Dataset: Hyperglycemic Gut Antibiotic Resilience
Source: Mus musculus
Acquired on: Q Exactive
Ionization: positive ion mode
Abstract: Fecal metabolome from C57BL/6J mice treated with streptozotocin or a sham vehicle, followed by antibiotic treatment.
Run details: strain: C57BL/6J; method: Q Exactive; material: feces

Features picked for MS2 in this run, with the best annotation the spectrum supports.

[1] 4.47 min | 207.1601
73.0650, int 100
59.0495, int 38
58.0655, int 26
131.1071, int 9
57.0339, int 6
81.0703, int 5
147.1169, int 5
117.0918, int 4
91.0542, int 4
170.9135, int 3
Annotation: C10H23O4+; most likely C10H22O4 as [M+H]+. No structure assigned.
Chance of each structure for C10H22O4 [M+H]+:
  COCC(C)OCC(C)OCC(C)O 44%
  2-[2-(2-methoxypropoxy)propoxy]propan-1-ol, COC(C)COC(C)COC(C)CO 4%
  something else 52%
Fragment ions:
  m/z 131.1071 C7H15O2+ (loss of C3H8O2)
  m/z 117.0918 C6H13O2+ (loss of C4H10O2)
  m/z 81.0703 C6H9+
  m/z 73.0650 C4H9O+
  m/z 59.0495 C3H7O+
  m/z 57.0339 C3H5O+

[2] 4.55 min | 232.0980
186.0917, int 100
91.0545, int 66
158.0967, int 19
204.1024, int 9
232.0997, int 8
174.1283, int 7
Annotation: C13H14NO3+; most likely C13H13NO3 as [M+H]+. No structure assigned.
Chance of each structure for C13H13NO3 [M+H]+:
  O=C(O)C(Cc1ccccc1)N1CC=CC1=O (in silico) 9%
  O=C(O)C1CCC(=O)N1C=Cc1ccccc1 (in silico) 4%
  1-benzyl-3-oxa-8-azabicyclo[3.2.1]octane-2,4-dione, O=C1OC(=O)C2(Cc3ccccc3)CCC1N2 4%
  something else 83%
Fragment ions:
  m/z 232.0997 C13H14NO3+ (precursor)
  m/z 204.1024 C12H14NO2+ (loss of CO)
  m/z 186.0917 C12H12NO+ (loss of CH2O2)
  m/z 158.0967 C11H12N+ (loss of C2H2O3)
  m/z 91.0545 C7H7+

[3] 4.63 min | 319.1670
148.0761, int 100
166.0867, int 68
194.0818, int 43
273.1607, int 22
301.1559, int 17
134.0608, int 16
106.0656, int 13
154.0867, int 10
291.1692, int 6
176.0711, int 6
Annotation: C17H23N2O4+; most likely C17H22N2O4 as [M+H]+. No structure assigned.
Fragment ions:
  m/z 301.1559 C17H21N2O3+ (loss of H2O)
  m/z 291.1692 C16H23N2O3+ (loss of CO)
  m/z 273.1607 C16H21N2O2+ (loss of CH2O2)
  m/z 194.0818 C10H12NO3+
  m/z 176.0711 C10H10NO2+
  m/z 166.0867 C9H12NO2+
  m/z 154.0867 C8H12NO2+
  m/z 148.0761 C9H10NO+
  m/z 134.0608 C8H8NO+
  m/z 106.0656 C7H8N+

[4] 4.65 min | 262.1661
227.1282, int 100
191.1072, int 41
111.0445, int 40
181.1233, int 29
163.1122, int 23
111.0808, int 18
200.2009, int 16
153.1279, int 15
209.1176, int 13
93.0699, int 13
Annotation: The ion is C12H24NO5+.
Fragment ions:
  m/z 227.1282 C12H19O4+ (loss of H2O + NH3)
  m/z 209.1176 C12H17O3+ (loss of 2 H2O + NH3)
  m/z 191.1072 C12H15O2+ (loss of H9NO3)
  m/z 181.1233 C11H17O2+ (loss of CH7NO3)
  m/z 163.1122 C11H15O+ (loss of CH9NO4)
  m/z 153.1279 C10H17O+
  m/z 111.0808 C7H11O+
  m/z 111.0445 C6H7O2+
  m/z 93.0699 C7H9+

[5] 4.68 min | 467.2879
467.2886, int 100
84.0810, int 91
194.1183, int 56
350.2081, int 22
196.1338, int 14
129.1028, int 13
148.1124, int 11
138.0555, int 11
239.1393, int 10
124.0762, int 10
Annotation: The ion is C23H39N4O6+. Likely class: Carboxylic acids and derivatives.
Fragment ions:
  m/z 467.2886 C23H39N4O6+ (precursor)
  m/z 350.2081 C18H28N3O4+
  m/z 239.1393 C12H19N2O3+
  m/z 196.1338 C11H18NO2+
  m/z 194.1183 C11H16NO2+
  m/z 148.1124 C10H14N+
  m/z 138.0555 C7H8NO2+
  m/z 129.1028 C6H13N2O+
  m/z 124.0762 C7H10NO+
  m/z 84.0810 C5H10N+

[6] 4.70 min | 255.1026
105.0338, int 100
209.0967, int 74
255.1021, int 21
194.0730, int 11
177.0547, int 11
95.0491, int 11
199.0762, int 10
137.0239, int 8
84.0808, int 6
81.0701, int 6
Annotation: Level 2: Ketoprofen | C16H14O3 | [M+H]+ | CC(C(=O)O)c1cccc(C(=O)c2ccccc2)c1.
Fragment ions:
  m/z 255.1021 C16H15O3+ (precursor)
  m/z 209.0967 C15H13O+ (loss of CH2O2)
  m/z 199.0762 C13H11O2+ (loss of C3H4O)
  m/z 194.0730 C14H10O+•
  m/z 177.0547 C10H9O3+ from *C(=O)c1cccc(C(C)C(=O)O)c1
  m/z 105.0338 C7H5O+ benzoyl
  m/z 95.0491 C6H7O+

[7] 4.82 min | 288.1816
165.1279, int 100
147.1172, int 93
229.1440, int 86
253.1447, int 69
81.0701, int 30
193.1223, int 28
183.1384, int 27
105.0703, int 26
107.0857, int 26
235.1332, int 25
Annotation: C14H26NO5+; most likely C14H22O5 as [M+NH4]+. No structure assigned.
Fragment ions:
  m/z 253.1447 C14H21O4+ (loss of H2O + NH3)
  m/z 235.1332 C14H19O3+ (loss of 2 H2O + NH3)
  m/z 229.1440 C12H21O4+ (loss of C2H5NO)
  m/z 193.1223 C12H17O2+ (loss of C2H9NO3)
  m/z 183.1384 C11H19O2+
  m/z 165.1279 C11H17O+
  m/z 147.1172 C11H15+
  m/z 107.0857 C8H11+
  m/z 105.0703 C8H9+
  m/z 81.0701 C6H9+

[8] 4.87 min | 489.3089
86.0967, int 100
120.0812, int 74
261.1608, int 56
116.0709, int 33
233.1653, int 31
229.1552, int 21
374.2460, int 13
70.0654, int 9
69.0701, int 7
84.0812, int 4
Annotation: C26H41N4O5+; most likely C26H40N4O5 as [M+H]+. No structure assigned.
Chance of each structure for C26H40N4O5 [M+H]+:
  CCC(C)C(N)C(=O)NC(Cc1ccccc1)C(=O)NC(C(=O)N1CCCC1C(=O)O)C(C)CC (in silico) 9%
  CCC(C)C(N)C(=O)NC(Cc1ccccc1)C(=O)NC(CC(C)C)C(=O)N1CCCC1C(=O)O (in silico) 3%
  CCC(C)C(NC(=O)C(Cc1ccccc1)NC(=O)C(N)CC(C)C)C(=O)N1CCCC1C(=O)O (in silico) 3%
  something else 85%
Fragment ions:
  m/z 374.2460 C21H32N3O3+
  m/z 261.1608 C15H21N2O2+
  m/z 233.1653 C14H21N2O+
  m/z 229.1552 C11H21N2O3+
  m/z 120.0812 C8H10N+
  m/z 116.0709 C5H10NO2+
  m/z 86.0967 C5H12N+
  m/z 70.0654 C4H8N+
  m/z 69.0701 C5H9+

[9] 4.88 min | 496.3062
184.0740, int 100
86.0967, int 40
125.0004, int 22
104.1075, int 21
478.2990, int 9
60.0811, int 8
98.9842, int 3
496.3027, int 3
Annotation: [M+H]+ of PC 15:0, C23H46NO8P.
Fragment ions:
  m/z 496.3027 C23H47NO8P+ (precursor)
  m/z 184.0740 C5H15NO4P+
  m/z 125.0004 C2H6O4P+
  m/z 104.1075 C5H14NO+
  m/z 86.0967 C5H12N+
  m/z 60.0811 C3H10N+

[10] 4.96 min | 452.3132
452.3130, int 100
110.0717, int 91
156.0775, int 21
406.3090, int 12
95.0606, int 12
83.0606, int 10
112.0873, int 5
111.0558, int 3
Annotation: C24H42N3O5+; most likely C24H41N3O5 as [M+H]+. No structure assigned. Likely class: Carboxylic acids and derivatives.
Chance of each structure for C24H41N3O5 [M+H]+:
  O=C(O)CCCCCCCCCCCCCCCCC(=O)NC(Cc1cnc[nH]1)C(=O)O (in silico) 9%
  O=C(CCCCCCCC1OC1CCCCCCCCO)NC(Cc1cnc[nH]1)C(=O)O (in silico) 5%
  something else 86%
Fragment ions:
  m/z 452.3130 C24H42N3O5+ (precursor)
  m/z 406.3090 C23H40N3O3+ (loss of CH2O2)
  m/z 156.0775 C6H10N3O2+
  m/z 112.0873 C5H10N3+
  m/z 110.0717 C5H8N3+
  m/z 95.0606 C5H7N2+
  m/z 83.0606 C4H7N2+

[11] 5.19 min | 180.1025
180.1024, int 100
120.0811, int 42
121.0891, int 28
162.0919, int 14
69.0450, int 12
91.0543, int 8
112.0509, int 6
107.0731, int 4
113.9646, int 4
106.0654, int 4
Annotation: The ion is C10H14NO2+. Likely class: Pyridines and derivatives. Possibly formed in the source.
Fragment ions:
  m/z 180.1024 C10H14NO2+ (precursor)
  m/z 162.0919 C10H12NO+ (loss of H2O)
  m/z 121.0891 C8H11N+•
  m/z 120.0811 C8H10N+ (loss of C2H4O2)
  m/z 106.0654 C7H8N+ (loss of C3H6O2)
  m/z 91.0543 C7H7+ (loss of C3H7NO2)

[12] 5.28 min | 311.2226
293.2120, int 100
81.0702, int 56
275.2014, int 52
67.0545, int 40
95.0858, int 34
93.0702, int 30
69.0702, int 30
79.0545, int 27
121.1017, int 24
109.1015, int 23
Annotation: The ion is C18H31O4+.
Fragment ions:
  m/z 293.2120 C18H29O3+ (loss of H2O)
  m/z 275.2014 C18H27O2+ (loss of 2 H2O)
  m/z 121.1017 C9H13+
  m/z 109.1015 C8H13+
  m/z 95.0858 C7H11+
  m/z 93.0702 C7H9+
  m/z 81.0702 C6H9+
  m/z 79.0545 C6H7+
  m/z 69.0702 C5H9+
  m/z 67.0545 C5H7+

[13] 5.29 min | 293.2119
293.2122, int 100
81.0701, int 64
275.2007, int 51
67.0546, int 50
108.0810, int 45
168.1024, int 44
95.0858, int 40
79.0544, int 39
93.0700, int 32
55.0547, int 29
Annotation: The ion is C18H29O3+. Likely class: Fatty Acyls.
Fragment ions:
  m/z 293.2122 C18H29O3+ (precursor)
  m/z 275.2007 C18H27O2+ (loss of H2O)
  m/z 95.0858 C7H11+
  m/z 93.0700 C7H9+
  m/z 81.0701 C6H9+
  m/z 79.0544 C6H7+
  m/z 67.0546 C5H7+
  m/z 55.0547 C4H7+

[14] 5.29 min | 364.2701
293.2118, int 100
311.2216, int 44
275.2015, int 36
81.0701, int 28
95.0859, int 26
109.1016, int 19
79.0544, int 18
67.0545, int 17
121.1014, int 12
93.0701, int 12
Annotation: C18H38NO6+; most likely C18H34O6 as [M+NH4]+. No structure assigned. Likely class: Fatty Acyls.
Chance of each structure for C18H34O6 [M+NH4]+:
  Phloionic acid, O=C(O)CCCCCCCC(O)C(O)CCCCCCCC(=O)O 46%
  something else 54%
Fragment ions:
  m/z 311.2216 C18H31O4+ (loss of 2 H2O + NH3)
  m/z 293.2118 C18H29O3+ (loss of H9NO3)
  m/z 275.2015 C18H27O2+ (loss of H11NO4)
  m/z 121.1014 C9H13+
  m/z 109.1016 C8H13+
  m/z 95.0859 C7H11+
  m/z 93.0701 C7H9+
  m/z 81.0701 C6H9+
  m/z 79.0544 C6H7+
  m/z 67.0545 C5H7+

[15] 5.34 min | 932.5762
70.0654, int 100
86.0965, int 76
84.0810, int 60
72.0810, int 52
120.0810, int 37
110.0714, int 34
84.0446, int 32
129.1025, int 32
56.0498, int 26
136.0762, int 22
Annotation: The ion is C46H82N3O16+. Likely class: Carboxylic acids and derivatives. Another ion of the same compound would help confirm this.
Fragment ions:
  m/z 136.0762 C8H10NO+
  m/z 129.1025 C6H13N2O+
  m/z 120.0810 C8H10N+
  m/z 110.0714 C5H8N3+
  m/z 86.0965 C5H12N+
  m/z 84.0810 C5H10N+
  m/z 84.0446 C4H6NO+
  m/z 72.0810 C4H10N+
  m/z 70.0654 C4H8N+
  m/z 56.0498 C3H6N+

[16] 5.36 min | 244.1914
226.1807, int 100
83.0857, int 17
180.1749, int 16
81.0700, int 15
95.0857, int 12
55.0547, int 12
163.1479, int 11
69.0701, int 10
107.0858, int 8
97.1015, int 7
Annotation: C13H26NO3+; most likely C13H25NO3 as [M+H]+. No structure assigned. Likely class: Fatty Acyls.
Chance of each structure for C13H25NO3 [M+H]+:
  13-amino-13-oxotridecanoic acid, NC(=O)CCCCCCCCCCCC(=O)O (in silico) 21%
  something else 79%
Fragment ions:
  m/z 226.1807 C13H24NO2+ (loss of H2O)
  m/z 180.1749 C12H22N+ (loss of CH2O2 + H2O)
  m/z 163.1479 C12H19+ (loss of CH7NO3)
  m/z 107.0858 C8H11+
  m/z 97.1015 C7H13+
  m/z 95.0857 C7H11+
  m/z 83.0857 C6H11+
  m/z 81.0700 C6H9+
  m/z 69.0701 C5H9+
  m/z 55.0547 C4H7+

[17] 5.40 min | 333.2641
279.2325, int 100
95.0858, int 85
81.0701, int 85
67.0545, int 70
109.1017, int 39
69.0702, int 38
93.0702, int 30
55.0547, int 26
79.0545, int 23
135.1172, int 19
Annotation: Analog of 13,14-dihydro Prostaglandin F1-alpha (CCCCCC(O)CCC1C(O)CC(O)C1CCCCCCC(=O)O); mass difference -26.0157, -C2H2. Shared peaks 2, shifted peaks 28. That gives C18H36O5 ([M+H]+). Reads as C2H2 fewer. Treat the relationship as a lead only.
Fragment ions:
  m/z 279.2325 C18H31O2+ (loss of 3 H2O)
  m/z 135.1172 C10H15+
  m/z 109.1017 C8H13+
  m/z 95.0858 C7H11+
  m/z 93.0702 C7H9+
  m/z 81.0701 C6H9+
  m/z 79.0545 C6H7+
  m/z 69.0702 C5H9+
  m/z 67.0545 C5H7+
  m/z 55.0547 C4H7+

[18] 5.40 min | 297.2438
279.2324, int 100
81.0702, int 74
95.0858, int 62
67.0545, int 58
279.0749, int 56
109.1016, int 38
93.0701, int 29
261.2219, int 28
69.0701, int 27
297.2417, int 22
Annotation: The ion is C18H33O3+.
Fragment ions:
  m/z 297.2417 C18H33O3+ (precursor)
  m/z 279.2324 C18H31O2+ (loss of H2O)
  m/z 261.2219 C18H29O+ (loss of 2 H2O)
  m/z 109.1016 C8H13+
  m/z 95.0858 C7H11+
  m/z 93.0701 C7H9+
  m/z 81.0702 C6H9+
  m/z 69.0701 C5H9+
  m/z 67.0545 C5H7+

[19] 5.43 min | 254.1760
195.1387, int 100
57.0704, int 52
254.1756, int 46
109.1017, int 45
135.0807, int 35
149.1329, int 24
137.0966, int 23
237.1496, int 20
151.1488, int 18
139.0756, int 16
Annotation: The ion is C14H24NO3+.
Fragment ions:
  m/z 254.1756 C14H24NO3+ (precursor)
  m/z 237.1496 C14H21O3+ (loss of NH3)
  m/z 195.1387 C12H19O2+ (loss of C2H5NO)
  m/z 151.1488 C11H19+
  m/z 149.1329 C11H17+
  m/z 139.0756 C8H11O2+
  m/z 137.0966 C9H13O+
  m/z 135.0807 C9H11O+
  m/z 109.1017 C8H13+
  m/z 57.0704 C4H9+

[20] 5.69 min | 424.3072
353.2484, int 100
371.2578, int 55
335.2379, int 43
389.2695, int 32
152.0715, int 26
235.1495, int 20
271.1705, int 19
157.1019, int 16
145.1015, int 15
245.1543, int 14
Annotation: The ion is C24H42NO5+. Likely class: Steroids and steroid derivatives.
Fragment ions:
  m/z 389.2695 C24H37O4+ (loss of H2O + NH3)
  m/z 371.2578 C24H35O3+ (loss of 2 H2O + NH3)
  m/z 353.2484 C24H33O2+ (loss of H9NO3)
  m/z 335.2379 C24H31O+ (loss of H11NO4)
  m/z 157.1019 C12H13+
  m/z 152.0715 C8H10NO2+
  m/z 145.1015 C11H13+

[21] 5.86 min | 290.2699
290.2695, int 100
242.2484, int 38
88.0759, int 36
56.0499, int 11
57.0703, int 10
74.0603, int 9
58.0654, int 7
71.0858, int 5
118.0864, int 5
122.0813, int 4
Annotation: C16H36NO3+; most likely C16H35NO3 as [M+H]+. No structure assigned. Likely class: Organonitrogen compounds.
Chance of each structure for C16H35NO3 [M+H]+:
  N,N-bis(2-hydroxyethyl)dodecan-1-amine oxide, CCCCCCCCCCCC[N+]([O-])(CCO)CCO 49%
  something else 51%
Fragment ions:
  m/z 290.2695 C16H36NO3+ (precursor)
  m/z 242.2484 C15H32NO+ (loss of CH4O2)
  m/z 122.0813 C4H12NO3+
  m/z 118.0864 C5H12NO2+
  m/z 88.0759 C4H10NO+
  m/z 74.0603 C3H8NO+
  m/z 71.0858 C5H11+
  m/z 58.0654 C3H8N+
  m/z 57.0703 C4H9+
  m/z 56.0499 C3H6N+

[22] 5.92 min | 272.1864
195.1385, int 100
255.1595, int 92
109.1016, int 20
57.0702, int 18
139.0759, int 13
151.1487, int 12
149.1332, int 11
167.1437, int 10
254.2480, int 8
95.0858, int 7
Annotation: The ion is C14H26NO4+.
Fragment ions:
  m/z 255.1595 C14H23O4+ (loss of NH3)
  m/z 195.1385 C12H19O2+ (loss of C2H7NO2)
  m/z 167.1437 C11H19O+
  m/z 151.1487 C11H19+
  m/z 149.1332 C11H17+
  m/z 139.0759 C8H11O2+
  m/z 109.1016 C8H13+
  m/z 95.0858 C7H11+
  m/z 57.0702 C4H9+

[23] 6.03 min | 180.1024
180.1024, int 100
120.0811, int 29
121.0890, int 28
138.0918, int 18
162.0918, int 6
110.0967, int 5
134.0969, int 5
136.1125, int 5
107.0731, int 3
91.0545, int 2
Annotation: The ion is C10H14NO2+. Likely class: Pyridines and derivatives.
Fragment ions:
  m/z 180.1024 C10H14NO2+ (precursor)
  m/z 162.0918 C10H12NO+ (loss of H2O)
  m/z 138.0918 C8H12NO+ (loss of C2H2O)
  m/z 136.1125 C9H14N+ (loss of CO2)
  m/z 134.0969 C9H12N+ (loss of CH2O2)
  m/z 121.0890 C8H11N+•
  m/z 120.0811 C8H10N+ (loss of C2H4O2)
  m/z 110.0967 C7H12N+ (loss of C3H2O2)
  m/z 107.0731 C7H9N+•
  m/z 91.0545 C7H7+ (loss of C3H7NO2)

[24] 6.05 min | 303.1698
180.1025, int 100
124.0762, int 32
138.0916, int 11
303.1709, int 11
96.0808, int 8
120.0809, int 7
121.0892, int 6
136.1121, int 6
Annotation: The ion is C17H23N2O3+.
Fragment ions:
  m/z 303.1709 C17H23N2O3+ (precursor)
  m/z 180.1025 C10H14NO2+
  m/z 138.0916 C8H12NO+
  m/z 136.1121 C9H14N+
  m/z 124.0762 C7H10NO+
  m/z 120.0809 C8H10N+
  m/z 96.0808 C6H10N+

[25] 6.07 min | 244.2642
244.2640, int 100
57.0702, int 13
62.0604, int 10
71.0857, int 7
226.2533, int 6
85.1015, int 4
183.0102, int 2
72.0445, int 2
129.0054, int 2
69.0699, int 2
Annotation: C15H34NO+; most likely C15H33NO as [M+H]+. No structure assigned.
Chance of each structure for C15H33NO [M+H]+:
  2-(tridecan-2-ylamino)ethanol, CCCCCCCCCCCC(C)NCCO 15%
  something else 85%
Fragment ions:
  m/z 244.2640 C15H34NO+ (precursor)
  m/z 226.2533 C15H32N+ (loss of H2O)
  m/z 85.1015 C6H13+
  m/z 71.0857 C5H11+
  m/z 69.0699 C5H9+
  m/z 62.0604 C2H8NO+
  m/z 57.0702 C4H9+

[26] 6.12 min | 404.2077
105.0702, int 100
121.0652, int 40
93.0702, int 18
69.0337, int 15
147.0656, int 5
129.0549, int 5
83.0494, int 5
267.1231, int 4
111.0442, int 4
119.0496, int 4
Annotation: C22H30NO6+; most likely C22H26O6 as [M+NH4]+. No structure assigned.
Chance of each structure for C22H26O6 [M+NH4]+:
  Cc1ccc(C2OC3COC(c4ccc(C)cc4)OC3C(C(O)CO)O2)cc1 47%
  Cc1ccc(C2OCC(C(O)C(O)C3COC(c4ccc(C)cc4)O3)O2)cc1 9%
  Cc1ccccc1C1OC2COC(c3ccccc3C)OC2C(C(O)CO)O1 4%
  Cc1ccc(C2OCC(C3OC(c4ccc(C)cc4)OC3C(O)CO)O2)cc1 3%
  something else 37%
Fragment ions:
  m/z 267.1231 C14H19O5+
  m/z 147.0656 C6H11O4+
  m/z 129.0549 C6H9O3+
  m/z 121.0652 C8H9O+
  m/z 111.0442 C6H7O2+
  m/z 105.0702 C8H9+
  m/z 93.0702 C7H9+
  m/z 83.0494 C5H7O+
  m/z 69.0337 C4H5O+

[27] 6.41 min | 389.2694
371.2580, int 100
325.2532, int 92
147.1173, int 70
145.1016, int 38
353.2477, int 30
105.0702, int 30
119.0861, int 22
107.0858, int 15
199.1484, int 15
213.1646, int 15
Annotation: The ion is C24H37O4+.
Fragment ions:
  m/z 371.2580 C24H35O3+ (loss of H2O)
  m/z 353.2477 C24H33O2+ (loss of 2 H2O)
  m/z 325.2532 C23H33O+ (loss of CH2O2 + H2O)
  m/z 213.1646 C16H21+
  m/z 199.1484 C15H19+
  m/z 147.1173 C11H15+
  m/z 145.1016 C11H13+
  m/z 119.0861 C9H11+
  m/z 107.0858 C8H11+
  m/z 105.0702 C8H9+

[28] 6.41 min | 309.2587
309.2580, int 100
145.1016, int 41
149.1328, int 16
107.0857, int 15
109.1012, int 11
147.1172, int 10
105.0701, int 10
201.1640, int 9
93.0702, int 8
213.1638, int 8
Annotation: The ion is C23H33+. Possibly formed in the source.
Fragment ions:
  m/z 309.2580 C23H33+ (precursor)
  m/z 213.1638 C16H21+ (loss of C7H12)
  m/z 201.1640 C15H21+
  m/z 149.1328 C11H17+
  m/z 147.1172 C11H15+
  m/z 145.1016 C11H13+
  m/z 109.1012 C8H13+
  m/z 107.0857 C8H11+
  m/z 105.0701 C8H9+
  m/z 93.0702 C7H9+

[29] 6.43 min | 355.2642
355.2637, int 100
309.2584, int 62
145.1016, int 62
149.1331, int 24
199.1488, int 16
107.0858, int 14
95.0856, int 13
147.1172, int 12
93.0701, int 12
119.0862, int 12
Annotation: The ion is C24H35O2+. Likely class: Steroids and steroid derivatives. Possibly formed in the source.
Fragment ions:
  m/z 355.2637 C24H35O2+ (precursor)
  m/z 309.2584 C23H33+ (loss of CH2O2)
  m/z 199.1488 C15H19+
  m/z 149.1331 C11H17+
  m/z 147.1172 C11H15+
  m/z 145.1016 C11H13+
  m/z 119.0862 C9H11+
  m/z 107.0858 C8H11+
  m/z 95.0856 C7H11+
  m/z 93.0701 C7H9+

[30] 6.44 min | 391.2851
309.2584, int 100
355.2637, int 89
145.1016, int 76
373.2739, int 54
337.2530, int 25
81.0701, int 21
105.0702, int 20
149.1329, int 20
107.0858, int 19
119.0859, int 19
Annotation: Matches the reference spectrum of 12-Ketolithocholic acid. Formula C24H38O4, ion [M+H]+, structure CC(CCC(=O)O)C1CCC2C3CCC4CC(O)CCC4(C)C3CC(=O)C12C.
Fragment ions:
  m/z 373.2739 C24H37O3+ (loss of H2O)
  m/z 355.2637 C24H35O2+ (loss of 2 H2O)
  m/z 337.2530 C24H33O+ (loss of 3 H2O)
  m/z 309.2584 C23H33+ (loss of CH6O4)
  m/z 149.1329 C11H17+
  m/z 145.1016 C11H13+
  m/z 119.0859 C9H11+
  m/z 107.0858 C8H11+
  m/z 105.0702 C8H9+
  m/z 81.0701 C6H9+

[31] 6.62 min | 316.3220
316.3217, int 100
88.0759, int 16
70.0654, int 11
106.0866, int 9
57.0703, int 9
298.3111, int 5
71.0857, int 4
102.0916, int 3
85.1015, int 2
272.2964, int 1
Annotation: The ion is C19H42NO2+.
Fragment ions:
  m/z 316.3217 C19H42NO2+ (precursor)
  m/z 298.3111 C19H40NO+ (loss of H2O)
  m/z 272.2964 C17H38NO+ (loss of C2H4O)
  m/z 85.1015 C6H13+
  m/z 71.0857 C5H11+
  m/z 57.0703 C4H9+

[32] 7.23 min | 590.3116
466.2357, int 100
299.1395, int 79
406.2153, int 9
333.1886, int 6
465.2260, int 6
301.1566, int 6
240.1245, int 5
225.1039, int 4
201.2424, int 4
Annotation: No confident match or formula.

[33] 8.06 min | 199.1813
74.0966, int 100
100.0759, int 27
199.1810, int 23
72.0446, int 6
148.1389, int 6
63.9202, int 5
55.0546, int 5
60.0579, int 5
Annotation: C11H23N2O+; most likely C11H22N2O as [M+H]+. No structure assigned. Likely class: Organic carbonic acids and derivatives.
Chance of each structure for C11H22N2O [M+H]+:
  3-cyclohexyl-1,1-diethylurea, CCN(CC)C(=O)NC1CCCCC1 20%
  something else 80%
Fragment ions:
  m/z 199.1810 C11H23N2O+ (precursor)
  m/z 100.0759 C5H10NO+ (loss of C6H13N)
  m/z 74.0966 C4H12N+
  m/z 72.0446 C3H6NO+
  m/z 55.0546 C4H7+

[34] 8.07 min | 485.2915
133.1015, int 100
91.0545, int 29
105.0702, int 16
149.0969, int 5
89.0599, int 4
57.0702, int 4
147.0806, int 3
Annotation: Level 3: C29H40O6 | [M+H]+ | CCCc1ccc(C2OC(C(O)CO)C3OC(c4ccc(CCC)cc4)OC(CCC)C3O2)cc1 or isomer. Compound class: Benzenoids > Benzene and substituted derivatives.
Fragment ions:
  m/z 149.0969 C10H13O+
  m/z 147.0806 C10H11O+
  m/z 133.1015 C10H13+
  m/z 105.0702 C8H9+
  m/z 91.0545 C7H7+

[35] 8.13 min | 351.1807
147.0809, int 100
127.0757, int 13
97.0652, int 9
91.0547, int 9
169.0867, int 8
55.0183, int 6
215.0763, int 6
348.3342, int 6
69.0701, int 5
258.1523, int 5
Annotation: The ion is C19H27O6+.
Fragment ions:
  m/z 169.0867 C9H13O3+
  m/z 147.0809 C10H11O+
  m/z 127.0757 C7H11O2+
  m/z 97.0652 C6H9O+
  m/z 91.0547 C7H7+
  m/z 69.0701 C5H9+
  m/z 55.0183 C3H3O+

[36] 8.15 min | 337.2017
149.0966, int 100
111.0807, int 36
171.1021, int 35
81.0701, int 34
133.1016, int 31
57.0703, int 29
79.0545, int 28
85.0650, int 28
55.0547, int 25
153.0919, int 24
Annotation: C19H29O5+; most likely C19H28O5 as [M+H]+. No structure assigned.
Fragment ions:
  m/z 171.1021 C9H15O3+
  m/z 153.0919 C9H13O2+
  m/z 149.0966 C10H13O+
  m/z 133.1016 C10H13+
  m/z 111.0807 C7H11O+
  m/z 85.0650 C5H9O+
  m/z 81.0701 C6H9+
  m/z 79.0545 C6H7+
  m/z 57.0703 C4H9+
  m/z 55.0547 C4H7+

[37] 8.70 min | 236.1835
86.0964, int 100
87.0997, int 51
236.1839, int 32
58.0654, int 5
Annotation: No confident match or formula.

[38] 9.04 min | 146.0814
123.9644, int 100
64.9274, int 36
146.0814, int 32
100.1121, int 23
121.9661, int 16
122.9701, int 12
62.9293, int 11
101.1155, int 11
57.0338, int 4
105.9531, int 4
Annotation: No annotation.
